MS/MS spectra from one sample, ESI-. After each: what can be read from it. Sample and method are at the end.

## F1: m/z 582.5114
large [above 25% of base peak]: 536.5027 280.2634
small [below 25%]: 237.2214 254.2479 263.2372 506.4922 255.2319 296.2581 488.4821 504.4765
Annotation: The ion is C35H68NO5-. Class: Sphingolipids. Confidence 1.00. tR 11.6 min. Collision energy 35.
Peak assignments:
  237.2214 C16H29O-
  254.2479 C16H32NO-
  255.2319 C16H31O2-
  263.2372 C18H31O-
  280.2634 C18H34NO-
  296.2581 C18H34NO2-
  506.4922 C33H64NO2- (loss of C2H4O3)
  536.5027 C34H66NO3- (loss of CH2O2)

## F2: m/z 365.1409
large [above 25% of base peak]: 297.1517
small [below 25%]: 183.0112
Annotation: C17H26NaO5S-; most likely C16H26O3S as [M-H+HCOONa]-. No structure assigned. Class: Benzene and substituted derivatives. This ion alone may not settle the call. Confidence 0.91. tR 11.7 min. Collision energy 35.
Peak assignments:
  183.0112 C8H7O3S-
  297.1517 C16H25O3S- (loss of CHNaO2)

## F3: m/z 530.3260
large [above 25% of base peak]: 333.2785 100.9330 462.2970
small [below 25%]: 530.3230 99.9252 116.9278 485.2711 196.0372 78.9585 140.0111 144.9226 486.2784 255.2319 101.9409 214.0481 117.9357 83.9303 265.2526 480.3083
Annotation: LPE 22:3, C27H50NO7P, [M-H]-; lysophosphatidylethanolamine by its class-specific fragments. tR 11.8 min. Collision energy 35.
Peak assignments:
  78.9585 O3P-
  140.0111 C2H7NO4P-
  196.0372 C5H11NO5P-
  333.2785 C22H37O2-
  462.2970 C23H45NO6P- (loss of C4H4O)
  530.3230 precursor

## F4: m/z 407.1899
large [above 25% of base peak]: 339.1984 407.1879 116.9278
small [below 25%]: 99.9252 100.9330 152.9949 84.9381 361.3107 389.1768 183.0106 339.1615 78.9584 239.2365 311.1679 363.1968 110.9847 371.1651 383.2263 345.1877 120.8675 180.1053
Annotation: Not annotated. tR 11.8 min. Collision energy 35.

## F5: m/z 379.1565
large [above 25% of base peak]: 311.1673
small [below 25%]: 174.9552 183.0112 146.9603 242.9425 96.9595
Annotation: C18H28NaO5S-; most likely C17H28O3S as [M-H+HCOONa]-. No structure assigned. Class: Benzene and substituted derivatives. This ion alone may not settle the call. Confidence 0.92. tR 11.8 min. Collision energy 35.
Peak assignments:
  183.0112 C8H7O3S-
  311.1673 C17H27O3S- (loss of CHNaO2)

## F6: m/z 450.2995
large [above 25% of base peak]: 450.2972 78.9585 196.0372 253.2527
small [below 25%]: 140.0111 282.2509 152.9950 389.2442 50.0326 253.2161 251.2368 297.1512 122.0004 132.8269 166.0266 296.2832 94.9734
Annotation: The ion is C22H45NO6P-. Class: Glycerophospholipids. Confidence 1.00. tR 11.8 min. Collision energy 35.
Peak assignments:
  78.9585 O3P-
  122.0004 C2H5NO3P-
  140.0111 C2H7NO4P-
  152.9950 C3H6O5P-
  196.0372 C5H11NO5P-
  251.2368 C17H31O-
  253.2161 C16H29O2-
  253.2527 C17H33O-
  389.2442 C20H38O5P- (loss of C2H7NO)
  450.2972 precursor

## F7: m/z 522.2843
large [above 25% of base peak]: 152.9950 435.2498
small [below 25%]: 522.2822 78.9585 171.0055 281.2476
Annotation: LPS 18:1, C24H46NO9P, [M-H]- (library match). Class: lysophosphatidylserine. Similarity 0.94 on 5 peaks. tR 11.9 min. Collision energy 35.
Peak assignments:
  78.9585 O3P-
  152.9950 C3H6O5P-
  171.0055 C3H8O6P-
  435.2498 C21H40O7P- (loss of C3H5NO2)
  522.2822 precursor

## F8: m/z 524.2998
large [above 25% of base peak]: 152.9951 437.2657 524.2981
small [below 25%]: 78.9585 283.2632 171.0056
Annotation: Lipid LPS 18:0 (C24H48NO9P, [M-H]-), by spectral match. Compound class: lysophosphatidylserine. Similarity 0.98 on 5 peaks. tR 11.9 min. Collision energy 35.
Peak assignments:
  78.9585 O3P-
  152.9951 C3H6O5P-
  171.0056 C3H8O6P-
  283.2632 C18H35O2-
  437.2657 C21H42O7P- (loss of C3H5NO2)
  524.2981 precursor

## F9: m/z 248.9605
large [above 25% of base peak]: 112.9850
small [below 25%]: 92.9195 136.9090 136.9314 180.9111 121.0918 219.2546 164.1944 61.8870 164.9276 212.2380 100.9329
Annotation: Unassigned. tR 12.0 min. Collision energy 35.

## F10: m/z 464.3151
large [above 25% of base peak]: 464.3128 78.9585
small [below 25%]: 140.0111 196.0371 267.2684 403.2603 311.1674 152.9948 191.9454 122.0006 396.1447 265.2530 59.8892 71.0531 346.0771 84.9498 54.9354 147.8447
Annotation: The ion is C23H47NO6P-. Class: Glycerophospholipids. Confidence 1.00. tR 12.0 min. Collision energy 35.
Peak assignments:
  78.9585 O3P-
  122.0006 C2H5NO3P-
  140.0111 C2H7NO4P-
  152.9948 C3H6O5P-
  196.0371 C5H11NO5P-
  267.2684 C18H35O-
  403.2603 C21H40O5P- (loss of C2H7NO)
  464.3128 precursor

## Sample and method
Sample origin: Homo sapiens
Instrument: Thermo Fusion Tribrid Orbitrap
Sample metadata: material: colon biopsy; treatment: before FMT-AID; clinical group: ulcerative colitis; chromatography: Reversed phase; ACQUITY UPLC CSH C18 (100 x 1 mm, 1.7 um); factor: Pre-FMT
Project: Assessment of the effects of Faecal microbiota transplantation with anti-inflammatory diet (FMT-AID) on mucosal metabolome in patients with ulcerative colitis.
